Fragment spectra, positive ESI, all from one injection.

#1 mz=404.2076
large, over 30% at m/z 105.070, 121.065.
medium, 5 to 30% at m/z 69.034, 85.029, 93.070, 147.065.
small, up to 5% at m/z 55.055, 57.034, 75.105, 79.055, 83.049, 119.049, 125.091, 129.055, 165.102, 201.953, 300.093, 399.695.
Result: C22H30NO6+; most likely C22H26O6 as [M+NH4]+. No structure assigned. Retention time: 381 s.
Structure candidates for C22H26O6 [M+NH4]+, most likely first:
Cc1ccc(C2OC3COC(c4ccc(C)cc4)OC3C(C(O)CO)O2)cc1: 47%
Cc1ccc(C2OCC(C(O)C(O)C3COC(c4ccc(C)cc4)O3)O2)cc1: 9%
Cc1ccccc1C1OC2COC(c3ccccc3C)OC2C(C(O)CO)O1: 4%
Cc1ccc(C2OCC(C3OC(c4ccc(C)cc4)OC3C(O)CO)O2)cc1: 3%
something else: 37%
Peaks:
69.034 C4H5O+
85.029 C4H5O2+
93.070 C7H9+
105.070 C8H9+
121.065 C8H9O+
147.065 C6H11O4+

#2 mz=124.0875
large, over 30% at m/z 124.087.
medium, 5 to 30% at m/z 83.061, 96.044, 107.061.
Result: Ion formula C6H10N3+; adduct and structure open. Likely class: Diazines. Retention time: 398 s.
Peaks:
83.061 C4H7N2+ loss of C2H3N
107.061 C6H7N2+ loss of NH3
124.087 C6H10N3+ (precursor)

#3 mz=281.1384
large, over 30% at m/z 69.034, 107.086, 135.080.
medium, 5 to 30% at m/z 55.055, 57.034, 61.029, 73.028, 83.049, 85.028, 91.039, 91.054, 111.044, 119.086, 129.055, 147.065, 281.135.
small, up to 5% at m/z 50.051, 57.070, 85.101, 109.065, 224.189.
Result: Ion formula C15H21O5+; adduct and structure open. Retention time: 403 s.
Structure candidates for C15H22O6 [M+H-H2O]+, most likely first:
Cc1ccc(C2OC(CO)C(O)C(C(O)CO)O2)cc1C: 27%
Cc1ccc(C2OCC(O)C(C(O)C(O)CO)O2)cc1C: 9%
Cc1ccc(C2OCC(O)C(C(O)C(O)CO)O2)c(C)c1: 7%
something else: 57%
Peaks:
55.055 C4H7+
57.034 C3H5O+
61.029 C2H5O2+
69.034 C4H5O+
73.028 C3H5O2+
83.049 C5H7O+ loss of C10H14O4
85.028 C4H5O2+ loss of C11H16O3
85.101 C6H13+ loss of C9H8O5
91.039 C3H7O3+ loss of C12H14O2
91.054 C7H7+ loss of C8H14O5
107.086 C8H11+ loss of C7H10O5
109.065 C7H9O+ loss of C8H12O4
111.044 C6H7O2+ loss of C9H14O3
119.086 C9H11+ loss of C6H10O5
129.055 C6H9O3+ loss of C9H12O2
135.080 C9H11O+ loss of C6H10O4
147.065 C6H11O4+ loss of C9H10O
281.135 C15H21O5+ (precursor)

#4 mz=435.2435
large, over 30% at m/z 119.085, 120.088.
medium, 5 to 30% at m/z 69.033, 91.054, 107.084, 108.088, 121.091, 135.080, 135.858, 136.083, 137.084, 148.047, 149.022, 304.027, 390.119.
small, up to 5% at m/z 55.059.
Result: Unassigned. Retention time: 408 s.

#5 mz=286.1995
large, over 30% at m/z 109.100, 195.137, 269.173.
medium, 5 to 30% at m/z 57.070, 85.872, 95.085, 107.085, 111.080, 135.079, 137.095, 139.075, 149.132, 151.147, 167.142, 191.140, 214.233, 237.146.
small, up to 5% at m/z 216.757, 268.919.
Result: C15H28NO4+; most likely C15H24O4 as [M+NH4]+. No structure assigned. Retention time: 412 s.
Peaks:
57.070 C4H9+
95.085 C7H11+ loss of C8H17NO4
107.085 C8H11+ loss of C7H17NO4
109.100 C8H13+ loss of C7H15NO4
111.080 C7H11O+ loss of C8H17NO3
135.079 C9H11O+ loss of C6H17NO3
137.095 C9H13O+ loss of C6H15NO3
139.075 C8H11O2+ loss of C7H17NO2
149.132 C11H17+ loss of C4H11NO4
151.147 C11H19+ loss of C4H9NO4
167.142 C11H19O+ loss of C4H9NO3
195.137 C12H19O2+ loss of C3H9NO2
269.173 C15H25O4+ loss of NH3

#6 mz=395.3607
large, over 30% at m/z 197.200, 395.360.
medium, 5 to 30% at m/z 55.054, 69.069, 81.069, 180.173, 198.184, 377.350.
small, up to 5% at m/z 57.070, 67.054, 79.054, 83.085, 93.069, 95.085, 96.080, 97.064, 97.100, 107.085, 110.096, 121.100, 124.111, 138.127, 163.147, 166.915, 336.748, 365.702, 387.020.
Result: Ion formula C24H47N2O2+; adduct and structure open. Retention time: 414 s.
Peaks:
55.054 C4H7+
57.070 C4H9+
67.054 C5H7+
69.069 C5H9+
79.054 C6H7+
81.069 C6H9+
83.085 C6H11+
93.069 C7H9+
95.085 C7H11+
96.080 C6H10N+
97.100 C7H13+
107.085 C8H11+
121.100 C9H13+
124.111 C8H14N+
180.173 C12H22N+
197.200 C12H25N2+ loss of C12H22O2
198.184 C12H24NO+ loss of C12H23NO
377.350 C24H45N2O+ loss of H2O
395.360 C24H47N2O2+ (precursor)

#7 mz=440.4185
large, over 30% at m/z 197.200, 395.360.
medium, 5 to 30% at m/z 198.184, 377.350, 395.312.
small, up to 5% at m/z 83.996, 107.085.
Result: No confident match or formula. Retention time: 415 s.

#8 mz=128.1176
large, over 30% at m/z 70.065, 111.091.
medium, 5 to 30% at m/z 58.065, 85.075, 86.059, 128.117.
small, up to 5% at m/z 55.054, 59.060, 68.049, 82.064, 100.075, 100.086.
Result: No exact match. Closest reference: 1-Methylhistamine, Cn1cnc(CCN)c1 ([M+H]+ 126.1026), shifted by +2.0157 (+H2). Formula C6H13N3, [M+H]+. Treat the relationship as a lead only. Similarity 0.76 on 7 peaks. Retention time: 416 s.
Peaks:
55.054 C4H7+ loss of C2H7N3
58.065 C3H8N+ loss of C3H6N2
68.049 C4H6N+ loss of C2H8N2
70.065 C4H8N+ loss of C2H6N2
82.064 C5H8N+ loss of CH6N2
111.091 C6H11N2+ loss of NH3
128.117 C6H14N3+ (precursor)

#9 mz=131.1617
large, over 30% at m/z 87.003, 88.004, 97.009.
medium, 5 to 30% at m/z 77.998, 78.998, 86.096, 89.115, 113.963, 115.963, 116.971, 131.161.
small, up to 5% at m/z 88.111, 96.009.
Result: Unknown. Retention time: 424 s.

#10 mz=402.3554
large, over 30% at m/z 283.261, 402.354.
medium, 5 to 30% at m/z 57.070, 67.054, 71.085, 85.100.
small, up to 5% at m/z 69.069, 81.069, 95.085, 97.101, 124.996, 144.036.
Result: Ion formula C23H48NO4+; adduct and structure open. Retention time: 432 s.
Structure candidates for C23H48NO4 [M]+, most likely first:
2-hexadecanoyloxyethyl-bis(2-hydroxyethyl)-methylazanium, CCCCCCCCCCCCCCCC(=O)OCC[N+](C)(CCO)CCO: 37%
something else: 63%
Peaks:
57.070 C4H9+
67.054 C5H7+
71.085 C5H11+
81.069 C6H9+
85.100 C6H13+
95.085 C7H11+
283.261 C18H35O2+ loss of C5H13NO2
402.354 C23H48NO4+ (precursor)

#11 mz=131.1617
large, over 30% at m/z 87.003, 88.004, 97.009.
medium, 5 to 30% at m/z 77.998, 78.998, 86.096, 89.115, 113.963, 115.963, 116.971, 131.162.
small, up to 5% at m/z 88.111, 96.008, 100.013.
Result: Unassigned. Retention time: 434 s.

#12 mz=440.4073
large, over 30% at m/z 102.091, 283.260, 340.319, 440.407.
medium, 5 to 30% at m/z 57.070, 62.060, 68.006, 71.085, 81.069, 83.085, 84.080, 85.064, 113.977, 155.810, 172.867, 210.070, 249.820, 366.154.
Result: C27H54NO3+; most likely C27H53NO3 as [M+H]+. No structure assigned. Retention time: 446 s.
Structure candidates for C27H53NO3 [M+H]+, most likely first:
CCCCCCCCCCCCCCCC(=O)OCCN1C(C)(C)CC(O)CC1(C)C (in silico): 20%
something else: 80%
Peaks:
57.070 C4H9+
62.060 C2H8NO+
71.085 C5H11+
81.069 C6H9+
83.085 C6H11+
84.080 C5H10N+
85.064 C5H9O+
102.091 C5H12NO+
340.319 C21H42NO2+ loss of C6H12O
440.407 C27H54NO3+ (precursor)

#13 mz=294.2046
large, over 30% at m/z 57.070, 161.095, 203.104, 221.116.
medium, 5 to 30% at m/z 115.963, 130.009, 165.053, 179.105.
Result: Ion formula C17H28NO3+; adduct and structure open. Likely class: Benzene and substituted derivatives. Retention time: 447 s.
Peaks:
57.070 C4H9+
161.095 C11H13O+ loss of C6H15NO2
165.053 C9H9O3+ loss of C8H19N
221.116 C13H17O3+ loss of C4H11N

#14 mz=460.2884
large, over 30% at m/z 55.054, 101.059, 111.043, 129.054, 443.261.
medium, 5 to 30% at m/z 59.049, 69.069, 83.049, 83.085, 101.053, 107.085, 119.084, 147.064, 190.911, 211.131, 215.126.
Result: C23H42NO8+; most likely C23H38O8 as [M+NH4]+. No structure assigned. Retention time: 449 s.
Structure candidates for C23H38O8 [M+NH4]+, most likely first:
CC1(C)COC(=O)CCCCC(=O)OCCCCCCOC(=O)CCCCC(=O)OC1: 10%
CC1(C)CCOC(=O)CCCCC(=O)OCC(C)(C)COC(=O)CCCCC(=O)OC1 (in silico): 4%
something else: 86%
Peaks:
55.054 C4H7+
59.049 C3H7O+
69.069 C5H9+
83.049 C5H7O+
83.085 C6H11+
101.059 C5H9O2+
107.085 C8H11+
111.043 C6H7O2+
119.084 C9H11+
129.054 C6H9O3+
147.064 C6H11O4+
211.131 C12H19O3+
443.261 C23H39O8+ loss of NH3

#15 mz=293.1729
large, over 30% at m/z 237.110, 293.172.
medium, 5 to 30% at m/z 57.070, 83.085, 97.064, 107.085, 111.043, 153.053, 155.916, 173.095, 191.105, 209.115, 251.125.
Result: [M+Na]+ of C16H22N4. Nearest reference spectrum Pirogliride, CN1CCCC1=NC(=Nc1ccccc1)N1CCCC1; the fit is partial, so an isomer is as likely. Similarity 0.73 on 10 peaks. Retention time: 454 s.
Peaks:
57.070 C4H9+
107.085 C8H11+ loss of C8H11N4Na
237.110 C12H14N4Na+ loss of C4H8
251.125 C13H16N4Na+ loss of C3H6
293.172 C16H22N4Na+ (precursor)

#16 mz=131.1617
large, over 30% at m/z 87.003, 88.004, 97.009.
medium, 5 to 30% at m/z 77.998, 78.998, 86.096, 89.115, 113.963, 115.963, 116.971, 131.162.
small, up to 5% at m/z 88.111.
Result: Unassigned. Retention time: 469 s.

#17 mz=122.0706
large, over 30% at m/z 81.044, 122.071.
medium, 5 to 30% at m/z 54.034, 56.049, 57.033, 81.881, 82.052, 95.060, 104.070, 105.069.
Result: Ion formula C6H8N3+; adduct and structure open. Retention time: 470 s.
Peaks:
54.034 C3H4N+ loss of C3H4N2
56.049 C3H6N+ loss of C3H2N2
81.044 C4H5N2+ loss of C2H3N
95.060 C5H7N2+ loss of HCN
122.071 C6H8N3+ (precursor)

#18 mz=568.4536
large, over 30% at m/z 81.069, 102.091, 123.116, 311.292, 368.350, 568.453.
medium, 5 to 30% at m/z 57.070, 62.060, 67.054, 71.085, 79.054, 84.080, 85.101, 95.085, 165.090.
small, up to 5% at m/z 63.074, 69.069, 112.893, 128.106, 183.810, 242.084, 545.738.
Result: C33H62NO6+; most likely C33H61NO6 as [M+H]+. No structure assigned. Likely class: Fatty Acyls. Retention time: 473 s.
Structure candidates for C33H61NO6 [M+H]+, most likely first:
CCCCCCCCCCCCCCCCCC(=O)OCCN1C(C)(C)CC(OC(=O)CCC(=O)O)CC1(C)C (in silico): 22%
something else: 78%
Peaks:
57.070 C4H9+
62.060 C2H8NO+
67.054 C5H7+
69.069 C5H9+
71.085 C5H11+
79.054 C6H7+
81.069 C6H9+
84.080 C5H10N+
85.101 C6H13+
95.085 C7H11+
102.091 C5H12NO+
123.116 C9H15+
128.106 C7H14NO+
165.090 C10H13O2+
311.292 C20H39O2+
368.350 C23H46NO2+
568.453 C33H62NO6+ (precursor)

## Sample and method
Instrument: Q Exactive
Sample: run type: blank
Title: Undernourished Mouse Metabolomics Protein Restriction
